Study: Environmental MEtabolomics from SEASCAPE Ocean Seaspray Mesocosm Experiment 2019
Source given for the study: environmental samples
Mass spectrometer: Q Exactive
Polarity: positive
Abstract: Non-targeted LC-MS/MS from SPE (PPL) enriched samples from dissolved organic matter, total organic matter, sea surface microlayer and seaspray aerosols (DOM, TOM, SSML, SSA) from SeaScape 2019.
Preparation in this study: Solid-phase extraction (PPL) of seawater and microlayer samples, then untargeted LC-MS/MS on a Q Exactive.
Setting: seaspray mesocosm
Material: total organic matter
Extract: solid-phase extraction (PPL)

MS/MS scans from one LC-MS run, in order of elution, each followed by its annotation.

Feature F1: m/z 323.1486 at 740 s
> 149.0233 | 1000 (C8H5O3+)
> 163.0390 | 626 (C9H7O3+)
> 207.0651 | 547 (C11H11O4+)
> 189.0546 | 515 (C11H9O3+)
> 323.1506 | 142 (C17H23O6+ precursor)
> 283.0813 | 110
> 193.0495 | 37
> 59.0490 | 23
> 133.0282 | 22
> 247.0961 | 20
> 233.0797 | 18
> 117.0542 | 16
> 167.0338 | 14
> 217.0860 | 12
-> The ion is C17H23O6+. Likely class: Benzene and substituted derivatives.

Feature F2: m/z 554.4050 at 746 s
> 312.2166 | 1000 (C17H30NO4+)
> 156.1017 | 738 (C8H14NO2+)
> 518.3832 | 618 (C31H52NO5+ (2 H2O lost))
> 536.3939 | 476 (C31H54NO6+ (H2O lost))
> 238.1799 | 417 (C14H24NO2+)
> 462.3571 | 383 (C28H48NO4+ (C3H8O3 lost))
> 554.4044 | 354 (C31H56NO7+ precursor)
> 444.3465 | 348 (C28H46NO3+)
> 294.2061 | 348 (C17H28NO3+)
> 519.3862 | 253
> 500.3727 | 233 (C31H50NO4+ (3 H2O lost))
> 313.2203 | 209
> 537.3969 | 206
> 480.3678 | 197 (C28H50NO5+ (C3H6O2 lost))
> 284.2219 | 183 (C16H30NO3+)
> 95.0852 | 161 (C7H11+)
> 463.3607 | 153
> 266.2112 | 148 (C16H28NO2+)
-> The ion is C31H56NO7+.

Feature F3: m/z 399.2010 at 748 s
> 149.0233 | 1000 (C8H5O3+)
> 207.0652 | 789 (C11H11O4+)
> 323.1485 | 378 (C17H23O6+ (C3H8O2 lost))
> 59.0496 | 320 (C3H7O+)
> 163.0390 | 136 (C9H7O3+)
> 189.0547 | 118 (C11H9O3+)
> 283.0816 | 58 (C13H15O7+)
> 150.0265 | 52
> 208.0688 | 50
> 193.0494 | 46 (C10H9O4+)
> 323.1135 | 43
> 59.0466 | 41
> 117.0910 | 38
> 324.1514 | 38
> 117.0544 | 32
> 167.0337 | 24
> 265.1055 | 21
> 247.0970 | 18
-> C20H31O8+; most likely C20H30O8 as [M+H]+. No structure assigned. Likely class: Benzene and substituted derivatives.
Ranked candidates for C20H30O8 [M+H]+: bis[2-(2-hydroxypropoxy)propyl] benzene-1,4-dicarboxylate, CC(O)COC(C)COC(=O)c1ccc(C(=O)OCC(C)OCC(C)O)cc1 (0.21) | CC(O)COCC(C)OC(=O)c1ccc(C(=O)OC(C)COCC(C)O)cc1 (0.08) | bis[3-(3-hydroxypropoxy)propyl] benzene-1,4-dicarboxylate, O=C(OCCCOCCCO)c1ccc(C(=O)OCCCOCCCO)cc1 (0.06) | bis[3-(3-hydroxypropoxy)propyl] benzene-1,3-dicarboxylate, O=C(OCCCOCCCO)c1cccc(C(=O)OCCCOCCCO)c1 (0.05) | not listed (0.60)

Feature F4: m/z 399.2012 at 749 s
> 149.0234 | 1000 (C8H5O3+)
> 207.0653 | 727 (C11H11O4+)
> 59.0490 | 355 (C3H7O+)
> 323.1486 | 347 (C17H23O6+ (C3H8O2 lost))
> 163.0391 | 159 (C9H7O3+)
> 189.0548 | 108 (C11H9O3+)
> 283.0816 | 63 (C13H15O7+)
> 193.0493 | 51 (C10H9O4+)
> 150.0268 | 46
> 323.1145 | 43
> 208.0693 | 43
> 117.0909 | 39
> 117.0545 | 35
> 324.1513 | 26
> 167.0343 | 26
> 265.1052 | 15
> 247.0957 | 15
> 164.0421 | 14
-> C20H31O8+; most likely C20H30O8 as [M+H]+. No structure assigned. Likely class: Benzene and substituted derivatives.
Ranked candidates for C20H30O8 [M+H]+: bis[2-(2-hydroxypropoxy)propyl] benzene-1,4-dicarboxylate, CC(O)COC(C)COC(=O)c1ccc(C(=O)OCC(C)OCC(C)O)cc1 (0.21) | CC(O)COCC(C)OC(=O)c1ccc(C(=O)OC(C)COCC(C)O)cc1 (0.08) | bis[3-(3-hydroxypropoxy)propyl] benzene-1,4-dicarboxylate, O=C(OCCCOCCCO)c1ccc(C(=O)OCCCOCCCO)cc1 (0.06) | bis[3-(3-hydroxypropoxy)propyl] benzene-1,3-dicarboxylate, O=C(OCCCOCCCO)c1cccc(C(=O)OCCCOCCCO)c1 (0.05) | not listed (0.60)

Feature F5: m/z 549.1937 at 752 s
> 549.1933 | 1000 (C25H34NaO12+ precursor)
> 323.1488 | 560 (C17H23O6+)
> 193.0495 | 301 (C10H9O4+)
> 227.0526 | 248 (C8H12NaO6+)
> 217.0858 | 237 (C13H13O3+)
> 255.0859 | 226 (C12H15O6+)
> 149.0232 | 112 (C8H5O3+)
> 461.1414 | 92 (C21H26NaO10+ (C4H8O2 lost))
> 363.1407 | 76 (C17H24NaO7+)
> 433.1114 | 75 (C19H22NaO10+)
> 295.1164 | 71 (C15H19O6+)
> 335.1096 | 58 (C15H20NaO7+)
> 69.0695 | 56 (C5H9+)
> 261.1124 | 39 (C15H17O4+)
> 345.1321 | 39 (C19H21O6+)
> 129.0519 | 36 (C4H10NaO3+)
> 324.1524 | 26
> 133.1007 | 25 (C10H13+)
-> C25H34NaO12+; most likely C25H34O12 as [M+Na]+. No structure assigned.

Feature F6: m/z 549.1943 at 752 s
> 323.1488 | 1000 (C17H23O6+)
> 193.0495 | 634 (C10H9O4+)
> 227.0524 | 530 (C8H12NaO6+)
> 217.0856 | 491 (C13H13O3+)
> 255.0863 | 454 (C12H15O6+)
> 149.0232 | 197 (C8H5O3+)
> 461.1424 | 196
> 433.1092 | 162 (C19H22NaO10+)
> 335.1098 | 151 (C15H20NaO7+)
> 295.1160 | 121
> 261.1121 | 115 (C15H17O4+)
> 363.1460 | 89
> 69.0698 | 84 (C5H9+)
> 345.1340 | 67 (C19H21O6+)
> 129.0522 | 50 (C4H10NaO3+)
> 273.1345 | 47
> 187.1116 | 44 (C13H15O+)
> 161.0964 | 43 (C11H13O+)
-> C25H34NaO12+; most likely C25H34O12 as [M+Na]+. No structure assigned.

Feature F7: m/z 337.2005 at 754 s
> 235.1329 | 1000 (C14H19O3+)
> 337.2010 | 447 (C19H29O5+ precursor)
> 151.0754 | 302 (C9H11O2+)
> 149.0233 | 289 (C8H5O3+)
> 97.0296 | 154
> 207.0652 | 148 (C11H11O4+)
> 207.1381 | 120 (C13H19O2+)
> 305.1745 | 103 (C18H25O4+ (CH4O lost))
> 189.1274 | 94 (C13H17O+)
> 129.0545 | 53 (C6H9O3+)
> 189.0551 | 48
> 217.1223 | 43 (C14H17O2+)
> 319.1914 | 42
> 287.1641 | 38
> 193.0500 | 38
> 175.1114 | 37
> 161.0964 | 36
> 231.1377 | 34
-> The ion is C19H29O5+.

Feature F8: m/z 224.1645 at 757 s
> 224.1643 | 1000 (C13H22NO2+ precursor)
> 206.1537 | 866 (C13H20NO+ (H2O lost))
> 164.1068 | 163 (C10H14NO+ (C3H8O lost))
> 178.1223 | 42 (C11H16NO+ (C2H6O lost))
> 152.1071 | 25
> 180.1379 | 23
> 150.0910 | 22
> 163.0993 | 20
> 178.1582 | 17
> 136.0754 | 11
> 209.0952 | 10
> 124.0754 | 9
-> C13H22NO2+; most likely C13H21NO2 as [M+H]+. No structure assigned.

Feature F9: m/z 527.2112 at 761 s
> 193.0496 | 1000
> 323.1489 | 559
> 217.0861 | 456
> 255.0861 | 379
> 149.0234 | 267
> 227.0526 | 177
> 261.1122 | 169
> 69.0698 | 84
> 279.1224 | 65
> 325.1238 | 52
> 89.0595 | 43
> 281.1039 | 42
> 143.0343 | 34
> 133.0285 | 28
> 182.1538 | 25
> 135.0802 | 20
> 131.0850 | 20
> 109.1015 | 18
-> Unassigned.

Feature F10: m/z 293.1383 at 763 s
> 253.1071 | 1000 (C13H17O5+ (C3H4 lost))
> 149.0234 | 402 (C8H5O3+)
> 293.1375 | 314 (C16H21O5+ precursor)
> 189.0547 | 295 (C11H9O3+)
> 167.0338 | 55 (C8H7O4+)
> 207.0651 | 35
> 235.0959 | 27
> 207.0290 | 20
> 233.1153 | 18
> 69.0697 | 15
> 275.1646 | 13
> 247.1285 | 11
> 173.0958 | 10
-> Best ion formula, uncertain: C16H21O5+.

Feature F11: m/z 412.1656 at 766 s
> 278.1289 | 1000 (C17H16N3O+)
> 412.1658 | 292 (C25H22N3O3+ precursor)
> 107.0509 | 218
> 288.1134 | 101 (C18H14N3O+)
> 261.1024 | 82 (C17H13N2O+ (*c1ncc(-c2ccc(O)cc2)nc1Cc1ccccc1))
> 200.0820 | 51 (C11H10N3O+)
> 107.0435 | 36
> 394.1566 | 25
> 91.0559 | 15
-> C25H21N3O3, seen as [M+H]+. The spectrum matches Coelenteramide, OC(Cc1ccc(O)cc1)=Nc1ncc(-c2ccc(O)cc2)nc1Cc1ccccc1 (MSI level 2).

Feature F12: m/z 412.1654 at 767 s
> 278.1287 | 1000 (C17H16N3O+)
> 412.1653 | 310 (C25H22N3O3+ precursor)
> 107.0489 | 268 (C7H7O+ hydroxybenzyl)
> 288.1133 | 97 (C18H14N3O+)
> 261.1022 | 76 (C17H13N2O+ (*c1ncc(-c2ccc(O)cc2)nc1Cc1ccccc1))
> 200.0820 | 48 (C11H10N3O+)
> 394.1552 | 29 (C25H20N3O2+ (H2O lost))
> 91.0541 | 22 (C7H7+ benzyl/tropylium)
-> [M+H]+, C25H21N3O3, OC(Cc1ccc(O)cc1)=Nc1ncc(-c2ccc(O)cc2)nc1Cc1ccccc1, Coelenteramide [level 2]. (Benzenoids / Benzene and substituted derivatives)

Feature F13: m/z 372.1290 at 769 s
> 221.0446 | 1000 (C11H9O5+)
> 163.0390 | 979 (C9H7O3+)
> 265.0709 | 524 (C13H13O6+)
> 283.0814 | 391 (C13H15O7+ (C3H7NO2 lost))
> 207.0653 | 357 (C11H11O4+)
> 117.0546 | 282 (C5H9O3+)
> 149.0233 | 98 (C8H5O3+)
> 239.0553 | 40
> 354.2066 | 23
> 193.0504 | 21
> 121.1013 | 18
> 312.1638 | 17
> 135.0803 | 13
> 189.9243 | 12
> 106.1261 | 12
> 220.8302 | 12
> 330.1200 | 12
> 226.0947 | 12
-> C16H22NO9+; most likely C16H18O9 as [M+NH4]+. No structure assigned.

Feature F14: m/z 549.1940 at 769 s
> 227.0527 | 1000 (C8H12NaO6+)
> 463.1217 | 591
> 461.1419 | 342 (C21H26NaO10+ (C4H8O2 lost))
> 363.1420 | 257 (C17H24NaO7+)
> 297.0931 | 171
> 170.0808 | 140
> 129.0526 | 120 (C4H10NaO3+)
> 491.1637 | 118
> 325.1284 | 103 (C16H21O7+)
> 97.0649 | 93 (C6H9O+)
> 375.0716 | 87
> 258.1277 | 70
> 464.1299 | 70
> 149.0237 | 70 (C8H5O3+)
> 145.1012 | 65 (C11H13+)
-> C25H34NaO12+; most likely C25H34O12 as [M+Na]+. No structure assigned.

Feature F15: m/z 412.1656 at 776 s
> 278.1288 | 1000 (C17H16N3O+)
> 412.1656 | 283 (C25H22N3O3+ precursor)
> 107.0490 | 276 (C7H7O+ hydroxybenzyl)
> 288.1131 | 96 (C18H14N3O+)
> 261.1022 | 83 (C17H13N2O+ (*c1ncc(-c2ccc(O)cc2)nc1Cc1ccccc1))
> 279.1330 | 71
> 200.0818 | 49 (C11H10N3O+)
> 91.0541 | 24 (C7H7+ benzyl/tropylium)
> 394.1556 | 22 (C25H20N3O2+ (H2O lost))
-> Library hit: Coelenteramide; C25H21N3O3; [M+H]+; OC(Cc1ccc(O)cc1)=Nc1ncc(-c2ccc(O)cc2)nc1Cc1ccccc1.

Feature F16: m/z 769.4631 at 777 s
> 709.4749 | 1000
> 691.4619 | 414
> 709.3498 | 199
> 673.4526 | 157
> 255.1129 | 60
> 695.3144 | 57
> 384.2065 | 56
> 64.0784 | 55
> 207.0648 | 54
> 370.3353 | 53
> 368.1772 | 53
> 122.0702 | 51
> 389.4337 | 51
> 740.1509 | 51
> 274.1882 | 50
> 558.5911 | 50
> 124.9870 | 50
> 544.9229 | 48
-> No annotation.

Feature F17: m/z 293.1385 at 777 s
> 253.1072 | 1000 (C13H17O5+ (C3H4 lost))
> 149.0234 | 385 (C8H5O3+)
> 293.1378 | 321 (C16H21O5+ precursor)
> 189.0547 | 295 (C11H9O3+)
> 167.0339 | 59 (C8H7O4+)
> 253.0736 | 36
> 207.0655 | 33
> 235.0968 | 21
> 233.1142 | 11
-> Best ion formula, uncertain: C16H21O5+.

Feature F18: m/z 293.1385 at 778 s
> 253.1072 | 1000 (C13H17O5+ (C3H4 lost))
> 149.0234 | 384 (C8H5O3+)
> 293.1377 | 313 (C16H21O5+ precursor)
> 189.0547 | 298 (C11H9O3+)
> 167.0338 | 57 (C8H7O4+)
> 207.0652 | 40 (C11H11O4+ (C5H10O lost))
> 253.0738 | 39
> 235.0961 | 23
> 233.1158 | 14
-> Best ion formula, uncertain: C16H21O5+.

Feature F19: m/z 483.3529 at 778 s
> 59.0490 | 1000 (C3H7O+)
> 117.0909 | 313 (C6H13O2+)
> 115.0755 | 65 (C6H11O2+)
> 57.0334 | 43 (C3H5O+)
> 99.0808 | 28 (C6H11O+)
> 193.0504 | 28
> 133.1014 | 26
-> C24H50O9, seen as [M+H]+. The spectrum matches PPG (8), CC(COC(C)COC(C)COC(C)CO)OCC(C)OCC(C)OCC(C)OCC(C)O (MSI level 2). A positional isomer or stereoisomer could give the same spectrum.

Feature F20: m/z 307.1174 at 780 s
> 249.0760 | 1000 (C13H13O5+ (C3H6O lost))
> 267.0866 | 639 (C13H15O6+ (C3H4 lost))
> 189.0548 | 413 (C11H9O3+)
> 307.1176 | 279 (C16H19O6+ precursor)
> 149.0235 | 277 (C8H5O3+)
> 221.0809 | 22
> 247.1317 | 19
> 193.0496 | 15
> 229.1223 | 11
-> Best ion formula, uncertain: C16H19O6+.

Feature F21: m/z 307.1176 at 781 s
> 249.0759 | 1000 (C13H13O5+ (C3H6O lost))
> 267.0865 | 619 (C13H15O6+ (C3H4 lost))
> 189.0547 | 416 (C11H9O3+)
> 149.0234 | 293 (C8H5O3+)
> 307.1175 | 269 (C16H19O6+ precursor)
> 221.0806 | 23
> 247.1302 | 14
> 193.0502 | 13
-> Best ion formula, uncertain: C16H19O6+.

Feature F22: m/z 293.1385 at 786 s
> 253.1073 | 1000 (C13H17O5+ (C3H4 lost))
> 149.0235 | 352 (C8H5O3+)
> 293.1384 | 332 (C16H21O5+ precursor)
> 189.0548 | 308 (C11H9O3+)
> 167.0340 | 60 (C8H7O4+)
> 207.0654 | 38
> 235.0964 | 25
> 69.0698 | 11
-> Best ion formula, uncertain: C16H21O5+.

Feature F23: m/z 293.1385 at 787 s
> 253.1074 | 1000 (C13H17O5+ (C3H4 lost))
> 149.0235 | 361 (C8H5O3+)
> 293.1385 | 306 (C16H21O5+ precursor)
> 189.0549 | 293 (C11H9O3+)
> 167.0341 | 56 (C8H7O4+)
> 207.0654 | 38
> 235.0964 | 24
-> Best ion formula, uncertain: C16H21O5+.

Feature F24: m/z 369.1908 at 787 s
> 253.1069 | 1000 (C13H17O5+)
> 293.1383 | 966 (C16H21O5+ (C3H8O2 lost))
> 149.0233 | 484 (C8H5O3+)
> 189.0546 | 219 (C11H9O3+)
> 207.0652 | 182 (C11H11O4+)
> 167.0336 | 161 (C8H7O4+)
> 59.0489 | 77 (C3H7O+)
> 327.0793 | 32
> 185.0443 | 26
> 193.0496 | 24
> 235.0960 | 24
> 69.0698 | 24
> 217.0851 | 20
> 309.1485 | 20
> 163.0388 | 19
> 119.0855 | 14
> 79.0543 | 14
> 199.1109 | 13
-> Best ion formula, uncertain: C19H29O7+.

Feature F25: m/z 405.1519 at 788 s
> 405.1516 | 1000 (C19H26NaO8+ precursor)
> 333.1306 | 130 (C16H22NaO6+ (C3H4O2 lost))
> 305.0997 | 118 (C14H18NaO6+)
> 289.0685 | 94 (C13H14NaO6+)
> 139.0733 | 28 (C6H12NaO2+)
> 133.1007 | 27 (C10H13+)
> 157.1002 | 24 (C12H13+)
> 159.1162 | 23 (C12H15+)
> 145.1007 | 23 (C11H13+)
> 151.0749 | 23 (C9H11O2+)
> 119.0853 | 21 (C9H11+)
> 109.1006 | 21 (C8H13+)
> 161.0951 | 21 (C11H13O+)
> 107.0852 | 21 (C8H11+)
> 387.1842 | 20
> 135.0795 | 20 (C9H11O+)
> 137.0958 | 20 (C9H13O+)
> 95.0849 | 19 (C7H11+)
-> C19H26NaO8+; most likely C19H26O8 as [M+Na]+. No structure assigned.
Ranked candidates for C19H26O8 [M+Na]+: CCC(C)(C)C(=O)OCCC(=O)OC1C2CC3C1OC(=O)C3(C(=O)OC)C2 (0.05) | CCC(C)(C)C(=O)OCCC(=O)OC1C2CC3C1OC(=O)C3C2C(=O)OC (0.05) | not listed (0.90)

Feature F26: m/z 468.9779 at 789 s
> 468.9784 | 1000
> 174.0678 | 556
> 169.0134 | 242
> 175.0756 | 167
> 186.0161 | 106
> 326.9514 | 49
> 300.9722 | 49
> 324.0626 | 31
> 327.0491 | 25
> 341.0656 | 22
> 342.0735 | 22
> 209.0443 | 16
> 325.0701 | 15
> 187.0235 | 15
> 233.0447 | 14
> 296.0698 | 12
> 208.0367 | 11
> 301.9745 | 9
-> No annotation.

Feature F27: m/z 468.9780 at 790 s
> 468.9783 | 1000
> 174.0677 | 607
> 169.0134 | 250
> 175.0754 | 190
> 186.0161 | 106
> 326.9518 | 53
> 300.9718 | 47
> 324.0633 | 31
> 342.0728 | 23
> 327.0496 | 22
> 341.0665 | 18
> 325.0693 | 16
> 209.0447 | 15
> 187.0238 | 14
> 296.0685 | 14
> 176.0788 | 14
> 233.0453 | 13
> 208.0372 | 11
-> Unassigned.

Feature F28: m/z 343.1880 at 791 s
> 98.9840 | 1000 (H4O4P+)
> 143.0104 | 914 (C2H8O5P+)
> 57.0697 | 528 (C4H9+)
> 83.0853 | 350 (C6H11+)
> 124.9997 | 346 (C2H6O4P+)
> 143.0338 | 333 (C6H7O4+)
> 101.0961 | 294 (C6H13O+)
> 55.0539 | 210 (C4H7+)
> 243.0989 | 183 (C8H20O6P+)
> 281.1007 | 152
> 199.0726 | 146 (C6H16O5P+)
> 297.1494 | 128
> 193.0495 | 125
> 89.0595 | 124 (C4H9O2+)
> 116.9945 | 121
> 325.1821 | 118
> 99.0076 | 107 (C4H3O3+)
> 297.1867 | 104
-> C14H32O7P+; most likely C14H31O7P as [M+H]+. No structure assigned. Likely class: Organic phosphoric acids and derivatives.
Ranked candidates for C14H31O7P [M+H]+: bis(2-butoxyethyl) 2-hydroxyethyl phosphate, CCCCOCCOP(=O)(OCCO)OCCOCCCC (0.30) | CCCCOCCOCCOP(=O)(O)OCCOCCCC (in silico) (0.11) | not listed (0.59)

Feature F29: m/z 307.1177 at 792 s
> 149.0233 | 1000 (C8H5O3+)
> 249.0758 | 771 (C13H13O5+ (C3H6O lost))
> 267.0864 | 485 (C13H15O6+ (C3H4 lost))
> 189.0547 | 305 (C11H9O3+)
> 307.1173 | 259 (C16H19O6+ precursor)
> 221.0810 | 56 (C12H13O4+ (C4H6O2 lost))
> 261.1855 | 14
> 167.0338 | 12
> 207.0647 | 11
> 247.1315 | 10
-> Best ion formula, uncertain: C16H19O6+.
